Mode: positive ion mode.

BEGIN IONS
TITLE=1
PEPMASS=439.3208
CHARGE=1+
69.0703 258 C5H9+
81.0700 379 C6H9+
83.0857 206 C6H11+
93.0699 241 C7H9+
95.0855 535 C7H11+
97.1012 176 C7H13+
105.0699 142 C8H9+
107.0856 397 C8H11+
109.1012 490 C8H13+
119.0855 206 C9H11+
121.1012 240
123.1168 298 C9H15+
133.1011 385
135.1168 340
137.1324 333 C10H17+
145.1012 229
147.1169 229
153.1276 170 C10H17O+
155.1431 140 C10H19O+
157.1013 164 C12H13+
159.1168 196
161.0963 153 C11H13O+
161.1326 191 C12H17+
267.1745 149 C19H23O+
285.1849 230 C19H25O2+
313.2161 143 C21H29O2+
421.3125 463
439.3230 999 C29H43O3+ (precursor)
END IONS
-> The ion is C29H43O3+. Retention time: 4.6 min.

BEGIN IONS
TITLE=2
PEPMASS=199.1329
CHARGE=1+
55.0547 100 C4H7+
69.0702 278 C5H9+
79.0544 101 C6H7+
81.0701 167 C6H9+
93.0700 797 C7H9+
95.0857 95 C7H11+
97.0648 110 C6H9O+
97.1013 110 C7H13+
102.0917 105
105.0700 246 C8H9+ (loss of C3H10O3)
107.0856 145 C8H11+ (loss of C3H8O3)
119.0855 87 C9H11+ (loss of C2H8O3)
121.0648 999 C8H9O+ (loss of C3H10O2)
121.1012 271
125.0963 90 C8H13O+ (loss of C3H6O2)
129.0697 103 C10H9+ (loss of CH10O3)
131.0857 112
139.0755 129 C8H11O2+ (loss of C3H8O)
139.1117 122 C9H15O+ (loss of C2H4O2)
142.0780 86
143.0856 564
149.0596 93
153.0908 215 C9H13O2+ (loss of C2H6O)
157.1012 781
158.1541 634
167.0703 178
171.1169 321
184.1247 91
END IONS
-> The ion is C11H19O3+. Retention time: 4.6 min.

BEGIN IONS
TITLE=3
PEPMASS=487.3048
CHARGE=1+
69.0702 379 C5H9+
81.0700 751 C6H9+
93.0700 557 C7H9+
95.0855 999 C7H11+
105.0699 463 C8H9+
107.0855 902 C8H11+
109.0648 323 C7H9O+
109.1012 833 C8H13+
111.0806 320
119.0856 617 C9H11+
121.1011 637
123.0803 457 C8H11O+
123.1168 399 C9H15+
125.0961 456
133.1012 732
135.0804 336 C9H11O+
135.1168 563
145.1012 532
147.1165 515
149.0962 377 C10H13O+
157.1013 313 C12H13+
159.1168 579
161.0961 331 C11H13O+
161.1325 388 C12H17+
173.1325 434 C13H17+
175.1119 300 C12H15O+
187.1478 351 C14H19+
487.2978 487
END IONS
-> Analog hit: Alisol C monoacetate | CC(=O)OC(CC(C)C1=C2CC(O)C3C4(C)CCC(=O)C(C)(C)C4CCC3(C)C2(C)CC1=O)C1OC1(C)C | [M+H]+ | delta -42.0470 | -C3H6. (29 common, 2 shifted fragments) So [M+H]+ of C29H42O6. The link is tentative. Retention time: 4.5 min.

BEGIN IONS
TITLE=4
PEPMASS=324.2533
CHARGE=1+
55.0548 25 C4H7+
67.0546 27 C5H7+
69.0701 25 C5H9+
71.0858 23 C5H11+
80.0497 80 C5H6N+
81.0701 95 C6H9+
82.0733 40
83.0857 38 C6H11+
93.0699 30 C7H9+
95.0855 46 C7H11+
99.0804 46 C6H11O+
107.0856 26 C8H11+
109.0649 45 C7H9O+
109.1011 26 C8H13+
110.0679 24
137.0960 25 C9H13O+
154.1591 24 C10H20N+
192.1378 45 C12H18NO+
208.1333 25 C12H18NO2+
226.1438 23 C12H20NO3+ (loss of C7H14)
262.1860 144
264.2321 27 C17H30NO+ (loss of C2H4O2)
278.1804 26
292.2271 497 C18H30NO2+ (loss of CH4O)
306.1746 39
306.2099 32
306.2440 26 C19H32NO2+ (loss of H2O)
324.2532 999 C19H34NO3+ (precursor)
END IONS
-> The ion is C19H34NO3+. Retention time: 4.5 min.

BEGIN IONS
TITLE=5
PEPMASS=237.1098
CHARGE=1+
67.0545 38 C5H7+
69.0701 47 C5H9+
79.0544 40 C6H7+
81.0336 95 C5H5O+
81.0700 108 C6H9+
83.0493 48 C5H7O+
93.0699 80 C7H9+
95.0494 55 C6H7O+
95.0855 120 C7H11+
105.0700 39 C8H9+
107.0855 88 C8H11+
109.0648 85 C7H9O+
109.1012 71 C8H13+
119.0853 48 C9H11+
121.1011 131
127.0754 146 C7H11O2+
135.0802 43 C9H11O+
135.1166 37
145.1011 58
149.0956 39 C10H13O+ (loss of CH5NaO3)
159.1166 64
163.1117 44 C11H15O+ (loss of H3NaO3)
173.1325 40
177.1273 43
179.1074 41 C11H15O2+ (loss of H3NaO2)
195.1170 39
219.1385 58
237.1098 999 C11H18NaO4+ (precursor)
END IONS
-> The ion is C11H18NaO4+. This ion alone may not settle the call. Retention time: 4.4 min.

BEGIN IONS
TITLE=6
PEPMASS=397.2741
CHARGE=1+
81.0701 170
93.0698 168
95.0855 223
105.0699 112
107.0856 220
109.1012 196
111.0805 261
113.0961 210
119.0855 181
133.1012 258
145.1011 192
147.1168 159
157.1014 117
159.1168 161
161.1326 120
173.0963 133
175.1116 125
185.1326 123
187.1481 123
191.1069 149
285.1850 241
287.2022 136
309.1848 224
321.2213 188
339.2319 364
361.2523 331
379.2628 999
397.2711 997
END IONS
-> No confident match or formula. Retention time: 4.6 min.

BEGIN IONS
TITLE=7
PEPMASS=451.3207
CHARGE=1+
81.0701 461 C6H9+
93.0699 508 C7H9+
95.0856 962 C7H11+
105.0700 519 C8H9+
107.0856 935 C8H11+
109.0648 283
109.1013 682 C8H13+
119.0856 999 C9H11+
121.1012 857
123.1168 396 C9H15+
131.0855 312
133.1012 825
135.1169 398
145.1012 849
147.1169 524
157.1013 369 C12H13+
159.1169 695
161.1326 500 C12H17+
171.1168 315 C13H15+
173.1326 679 C13H17+
175.1480 548 C13H19+
185.1325 428 C14H17+
187.1481 936 C14H19+
189.1639 381 C14H21+
199.1481 826 C15H19+
201.1637 912 C15H21+
213.1637 608
405.3163 912
END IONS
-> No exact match. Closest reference: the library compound, CC(=CCCC(C)C1CCC2(C)C3=CCC4C(C)(C)C(=O)CCC4(C)C3CCC12C)C(=O)O ([M+H]+ 455.3520), shifted by -4.0313 (-H4). (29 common, 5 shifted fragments) That gives C30H42O3 ([M+H]+). Most simply four fewer hydrogens (two more double bonds or rings), position undetermined. The formula is firmer than the structure. Retention time: 4.6 min.

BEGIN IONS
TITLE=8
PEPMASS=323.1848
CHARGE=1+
67.0546 169 C5H7+
69.0702 140 C5H9+
71.0858 366 C5H11+
79.0544 218 C6H7+
81.0700 878 C6H9+
83.0857 135 C6H11+
93.0699 272 C7H9+
95.0491 319 C6H7O+
95.0855 290 C7H11+
99.0804 427 C6H11O+
105.0699 156 C8H9+
107.0855 245 C8H11+
109.0648 805 C7H9O+
109.1012 141 C8H13+
111.0804 139 C7H11O+
119.0855 150 C9H11+
121.1011 217
123.0804 167 C8H11O+
125.0961 175 C8H13O+
145.1013 154
149.0961 133 C10H13O+
161.0961 704 C11H13O+
259.1693 999 C17H23O2+ (loss of CH2O2 + H2O)
261.1827 241
273.1848 151
291.1945 211
305.1747 142 C18H25O4+ (loss of H2O)
323.1837 355 C18H27O5+ (precursor)
END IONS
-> The ion is C18H27O5+. Retention time: 4.4 min.

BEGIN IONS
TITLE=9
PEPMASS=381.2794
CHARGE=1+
67.0546 69 C5H7+
81.0700 152 C6H9+
93.0699 141 C7H9+
95.0855 390 C7H11+
105.0699 93 C8H9+
107.0855 162 C8H11+
109.1012 99 C8H13+
119.0856 120 C9H11+
121.1012 95
131.0855 74
133.1011 172
135.1168 134
145.1011 145
147.1168 128
149.1325 107 C11H17+
157.1012 69 C12H13+
159.1169 120
161.0963 64 C11H13O+
161.1325 64 C12H17+
173.1324 76 C13H17+
175.1118 72 C12H15O+
187.1481 149 C14H19+
191.1065 67 C12H15O2+
285.1855 85 C19H25O2+ (loss of C7H12)
311.2014 85 C21H27O2+ (loss of C5H10)
339.2318 150 C23H31O2+ (loss of C3H6)
363.2679 203 C26H35O+ (loss of H2O)
381.2784 999 C26H37O2+ (precursor)
END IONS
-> The ion is C26H37O2+. Retention time: 4.5 min.

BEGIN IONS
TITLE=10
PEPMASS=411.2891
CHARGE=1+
69.0702 354 C5H9+
81.0701 504 C6H9+
83.0857 190 C6H11+
93.0699 342 C7H9+
95.0856 657 C7H11+
105.0699 238 C8H9+
107.0855 467 C8H11+
109.1012 926 C8H13+
119.0856 360 C9H11+
121.1012 317
123.1168 308 C9H15+
131.0854 208
133.1011 436
135.1168 213
145.1012 330
147.1168 353
157.1012 241 C12H13+
159.1168 386
161.0959 220 C11H13O+
161.1326 256 C12H17+
171.1167 191 C13H15+
173.1326 240 C13H17+
185.1325 200 C14H17+
197.1327 206
285.1846 404
393.2780 406 C27H37O2+ (loss of H2O)
393.3171 253
411.2882 999 C27H39O3+ (precursor)
END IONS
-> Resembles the [M+H-H2O]+ spectrum of enoxolone (CC1(C(=O)O)CCC2(C)CCC3(C)C(=CC(=O)C4C5(C)CCC(O)C(C)(C)C5CCC43C)C2C1, m/z 453.3363); the precursor differs by -C3H6. (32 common, 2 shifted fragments) That gives C27H39O3+. The scaffold is a hypothesis. Retention time: 4.5 min.

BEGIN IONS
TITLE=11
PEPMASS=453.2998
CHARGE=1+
69.0702 223 C5H9+
81.0701 393 C6H9+
93.0700 331 C7H9+
95.0856 572 C7H11+
105.0700 259 C8H9+
107.0856 483 C8H11+
109.0649 557 C7H9O+
109.1012 535 C8H13+
111.0806 237
119.0857 319 C9H11+
121.1012 392
123.0804 293 C8H11O+
123.1169 268 C9H15+
133.1012 410
135.1168 358
137.1325 470
145.1011 286
147.1170 304
149.0962 256 C10H13O+
151.1120 199
157.1014 232 C12H13+
159.1168 279
161.0962 236 C11H13O+
161.1325 214 C12H17+
173.1326 244 C13H17+
417.2778 216
435.2869 457
453.2963 999 C29H41O4+ (precursor)
END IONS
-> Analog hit: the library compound | CC1(C(=O)O)CCC2(C)CCC3(C)C(=C2C1)CC(=O)C1C2(C)CCC(=O)C(C)(C)C2CCC13C | [M+H]+ | delta -16.0313 | -CH4. 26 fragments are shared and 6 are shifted. Formula C29H40O4, [M+H]+. Treat the relationship as a lead only. Retention time: 4.4 min.

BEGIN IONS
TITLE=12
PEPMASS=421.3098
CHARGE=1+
69.0702 238 C5H9+
81.0700 355 C6H9+
83.0857 181 C6H11+
93.0699 256 C7H9+
95.0855 423 C7H11+
105.0698 205 C8H9+
107.0856 389 C8H11+
109.1013 412 C8H13+
119.0856 252 C9H11+
121.1011 326
123.1169 206 C9H15+
133.1012 283
135.1168 261
137.1324 180 C10H17+
145.1012 244
147.1168 224
157.1012 288 C12H13+
159.1168 247
195.1169 186 C15H15+
197.1325 187 C15H17+
207.1172 215 C16H15+
225.1277 191 C16H17O+
241.1953 190 C18H25+
247.1483 334 C19H19+
265.1593 394 C19H21O+
319.2060 190 C23H27O+
403.3031 252
421.3109 999 C29H41O2+ (precursor)
END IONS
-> The ion is C29H41O2+. Retention time: 4.3 min.

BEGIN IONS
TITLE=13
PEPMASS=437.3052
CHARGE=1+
69.0703 147 C5H9+
81.0701 279 C6H9+
93.0699 217 C7H9+
95.0856 334 C7H11+
105.0700 153 C8H9+
107.0856 375 C8H11+
109.0648 251 C7H9O+
109.1012 468 C8H13+
119.0856 234 C9H11+
121.1012 259
123.0804 166
123.1168 170 C9H15+
125.0961 140
133.1012 359
135.1168 265
137.1325 138
145.1012 213
147.1169 242
151.1119 269
157.1012 144 C12H13+
159.1169 243
161.1325 187 C12H17+
171.1168 137 C13H15+
173.1325 175 C13H17+
175.1482 163 C13H19+
285.1853 173
419.2940 289 C29H39O2+ (loss of H2O)
437.3030 999 C29H41O3+ (precursor)
END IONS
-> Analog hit: enoxolone | CC1(C(=O)O)CCC2(C)CCC3(C)C(=CC(=O)C4C5(C)CCC(O)C(C)(C)C5CCC43C)C2C1 | [M+H-H2O]+ | delta -16.0313 | -CH4. 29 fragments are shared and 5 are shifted. That gives C29H41O3+. The link is tentative. Retention time: 4.6 min.

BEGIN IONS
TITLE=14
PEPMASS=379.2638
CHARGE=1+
81.0701 44 C6H9+
95.0856 80 C7H11+
105.0699 37 C8H9+
107.0855 59 C8H11+
109.1011 42 C8H13+
119.0856 57 C9H11+
121.1011 40
133.1012 76
145.1012 75
147.1169 44
157.1011 49 C12H13+
159.1169 64
171.1168 43 C13H15+
173.0961 58 C12H13O+
173.1324 56 C13H17+
175.1117 55 C12H15O+
185.1324 83 C14H17+
187.1481 55 C14H19+
191.1066 125 C12H15O2+
199.1481 34 C15H19+
201.1636 34 C15H21+
291.1744 33 C21H23O+ (loss of C5H12O)
309.1849 334 C21H25O2+ (loss of C5H10)
323.2004 52 C22H27O2+ (loss of C4H8)
337.2158 40 C23H29O2+ (loss of C3H6)
343.2424 52 C26H31+ (loss of 2 H2O)
361.2525 205 C26H33O+ (loss of H2O)
379.2626 999 C26H35O2+ (precursor)
END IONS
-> Ion formula probably C26H35O2+. Retention time: 4.6 min.

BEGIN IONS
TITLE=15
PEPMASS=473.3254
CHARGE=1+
69.0702 348 C5H9+
81.0700 630 C6H9+
83.0856 292
93.0699 378 C7H9+
95.0855 812 C7H11+
105.0698 297 C8H9+
107.0855 642 C8H11+
109.0649 284 C7H9O+
109.1012 950 C8H13+
111.0804 297 C7H11O+
119.0854 404 C9H11+
121.1011 475
123.1168 404 C9H15+
125.0962 290 C8H13O+
127.1115 269
133.1012 564
135.1167 453
137.1325 391
145.1011 341
147.1167 451
157.1011 274 C12H13+
159.1171 408
161.1324 323 C12H17+
173.1325 307 C13H17+
285.1848 418
437.3032 377
455.3150 676
473.3270 999 C29H45O5+ (precursor)
END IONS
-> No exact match. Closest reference: alisol A 24-acetate, CC(=O)OC(C(O)CC(C)C1=C2CC(O)C3C4(C)CCC(=O)C(C)(C)C4CCC3(C)C2(C)CC1)C(C)(C)O ([M+H-H2O]+ 515.3731), shifted by -42.0470 (-C3H6). (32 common, 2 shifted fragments) That gives C29H45O5+. The formula is firmer than the structure. Retention time: 4.3 min.

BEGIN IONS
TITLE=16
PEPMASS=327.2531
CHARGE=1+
67.0546 428 C5H7+
79.0545 298 C6H7+
81.0700 999 C6H9+
83.0856 336 C6H11+
93.0699 607 C7H9+
95.0856 976 C7H11+
105.0699 337 C8H9+
107.0855 629 C8H11+
109.1013 482 C8H13+
111.0806 321 C7H11O+
119.0855 401 C9H11+
121.1012 806
131.0857 271
133.1013 466
135.1168 625
145.1012 433
147.1168 440
149.1326 369 C11H17+
157.1010 271 C12H13+
159.1168 490
161.1326 272 C12H17+
171.1169 281 C13H15+
173.1324 421 C13H17+
175.1483 324 C13H19+
185.1328 267
259.2057 251 C18H27O+ (loss of CH8O3)
277.2161 479 C18H29O2+ (loss of CH6O2)
309.2215 401
END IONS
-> Likely formula C19H34O4 ([M+H]+, ion C19H35O4+). Retention time: 4.5 min.

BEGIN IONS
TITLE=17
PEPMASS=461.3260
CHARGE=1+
69.0702 115 C5H9+
81.0700 257 C6H9+
83.0856 111 C6H11+
93.0699 128 C7H9+
95.0855 332 C7H11+
105.0699 96 C8H9+
107.0855 215 C8H11+
109.1011 265 C8H13+
111.0803 87 C7H11O+
119.0854 128 C9H11+
121.1011 160
123.1168 151 C9H15+
125.0962 101 C8H13O+
131.0855 87
133.1010 179
135.1169 115
137.1324 109 C10H17+
145.1011 128
147.1168 126
149.0963 89 C10H13O+
157.1010 93 C12H13+
159.1169 117
183.1166 88 C14H15+
285.0760 92
407.2935 87 C28H39O2+ (loss of 3 H2O)
425.3057 127 C28H41O3+ (loss of 2 H2O)
443.3186 314
461.3282 999 C28H45O5+ (precursor)
END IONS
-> The ion is C28H45O5+. Retention time: 4.5 min.

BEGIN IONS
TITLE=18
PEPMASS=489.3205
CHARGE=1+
69.0703 408 C5H9+
81.0701 723 C6H9+
83.0857 366 C6H11+
93.0700 585 C7H9+
95.0856 995 C7H11+
105.0699 392 C8H9+
107.0856 840 C8H11+
109.0649 364 C7H9O+
109.1013 999 C8H13+
111.0806 362 C7H11O+
119.0856 588 C9H11+
121.1011 744
123.0804 376 C8H11O+
123.1169 460 C9H15+
125.0961 415 C8H13O+
133.1012 637
135.1169 437
137.1326 320 C10H17+
145.1011 444
147.1169 530
149.0960 340 C10H13O+
159.1169 425
161.1328 379 C12H17+
173.1325 382 C13H17+
175.1479 334 C13H19+
273.1481 489 C17H21O3+
453.2948 399
471.3078 630
END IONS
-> The ion is C29H45O6+. This ion alone may not settle the call. Retention time: 4.6 min.

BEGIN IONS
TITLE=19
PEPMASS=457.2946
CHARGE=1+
55.0547 215 C4H7+
69.0703 387 C5H9+
81.0700 703 C6H9+
83.0857 276 C6H11+
93.0699 331 C7H9+
95.0855 767 C7H11+
105.0699 276 C8H9+
107.0855 549 C8H11+
109.1012 999 C8H13+
111.0804 244 C7H11O+
119.0854 349 C9H11+
121.1012 382
123.1168 519 C9H15+
127.1117 224 C8H15O+
133.1011 512
135.1168 395
137.1325 553 C10H17+
145.1009 320
147.1168 286
157.1014 221 C12H13+
159.1169 298
161.0961 242 C11H13O+
161.1325 200 C12H17+
173.0962 277 C12H13O+
173.1323 211 C13H17+
285.1852 344 C19H25O2+
421.3150 275
439.3272 472
END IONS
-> Ion formula probably C28H41O5+. Retention time: 4.3 min.

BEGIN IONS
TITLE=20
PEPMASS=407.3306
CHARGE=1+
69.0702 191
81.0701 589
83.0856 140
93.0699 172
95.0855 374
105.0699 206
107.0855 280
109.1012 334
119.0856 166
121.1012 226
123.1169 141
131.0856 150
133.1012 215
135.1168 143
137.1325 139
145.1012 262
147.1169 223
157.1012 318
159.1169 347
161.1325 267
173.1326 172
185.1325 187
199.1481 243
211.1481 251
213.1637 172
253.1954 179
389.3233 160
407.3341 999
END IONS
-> No annotation. Retention time: 4.4 min.

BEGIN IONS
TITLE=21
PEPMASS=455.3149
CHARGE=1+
69.0702 359 C5H9+
81.0700 693 C6H9+
93.0699 432 C7H9+
95.0855 999 C7H11+
105.0699 364 C8H9+
107.0856 789 C8H11+
109.0648 446 C7H9O+
109.1012 937 C8H13+
111.0805 343 C7H11O+
119.0855 514 C9H11+
121.1012 620
123.1168 534 C9H15+
125.0961 475 C8H13O+
133.1011 764
135.1168 565
137.1324 616 C10H17+
145.1011 421
147.1168 459
149.1325 305 C11H17+
159.1168 490
161.1324 424 C12H17+
171.1169 284 C13H15+
173.1325 343 C13H17+
201.1638 304 C15H21+
285.1850 492 C19H25O2+
419.2958 305 C29H39O2+ (loss of 2 H2O)
437.3059 673 C29H41O3+ (loss of H2O)
455.3141 867 C29H43O4+ (precursor)
END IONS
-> The ion is C29H43O4+. Retention time: 4.3 min.

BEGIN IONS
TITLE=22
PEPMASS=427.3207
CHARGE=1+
55.0548 219 C4H7+
69.0702 507 C5H9+
81.0701 585 C6H9+
83.0857 391 C6H11+
93.0699 286 C7H9+
95.0856 999 C7H11+
105.0699 242 C8H9+
107.0855 501 C8H11+
109.1012 752 C8H13+
119.0856 288 C9H11+
121.1011 424
123.1168 484 C9H15+
131.0856 244
133.1012 410
135.1167 301
137.1325 245 C10H17+
145.1012 361
147.1168 384
151.1482 232
155.1431 386
159.1169 411
161.1324 233 C12H17+
173.1325 226 C13H17+
175.1481 255 C13H19+
187.1481 355 C14H19+
213.1636 255
409.3479 258
427.3224 402 C28H43O3+ (precursor)
END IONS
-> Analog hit: enoxolone | CC1(C(=O)O)CCC2(C)CCC3(C)C(=CC(=O)C4C5(C)CCC(O)C(C)(C)C5CCC43C)C2C1 | [M+H-H2O]+ | delta -26.0157 | -C2H2. (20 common, 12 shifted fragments) That gives C28H43O3+. The formula is firmer than the structure. Retention time: 4.6 min.

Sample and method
Source given for the study: environmental samples
Acquired on: Q Exactive
Study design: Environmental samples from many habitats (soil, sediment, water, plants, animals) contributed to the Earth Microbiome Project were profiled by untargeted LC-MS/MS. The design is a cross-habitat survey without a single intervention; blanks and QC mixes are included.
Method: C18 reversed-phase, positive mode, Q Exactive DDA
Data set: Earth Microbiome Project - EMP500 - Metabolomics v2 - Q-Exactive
